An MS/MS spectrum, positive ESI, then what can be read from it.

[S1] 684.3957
86.0430 | 10.6% / 185.1351 | 6.2% = C11H21S+ / 215.1120 | 16.2% = C6H14F3N4O+ / 230.0884 | 100.0% / 231.0916 | 10.2% / 243.1102 | 91.2% = C12H14F3N2+ / 244.1146 | 14.0% / 356.2053 | 39.1% / 357.2079 | 10.5% / 455.2809 | 10.6% = C29H35N4O+
Interpretation: C38H53F3N5OS+ fits the precursor and fragments; [M+H]+ of C38H52F3N5OS. Structure not assigned. Observed at 2.9 min.

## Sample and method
Organism or sample type: Bacteroides thetaiotaomicron
MS platform: impact HD
This injection: treatment: coffee extract; strain: VPI-5482; medium: diluted BHI; extract: 50% methanol-water; time: 48 h; setting: anaerobic
Project: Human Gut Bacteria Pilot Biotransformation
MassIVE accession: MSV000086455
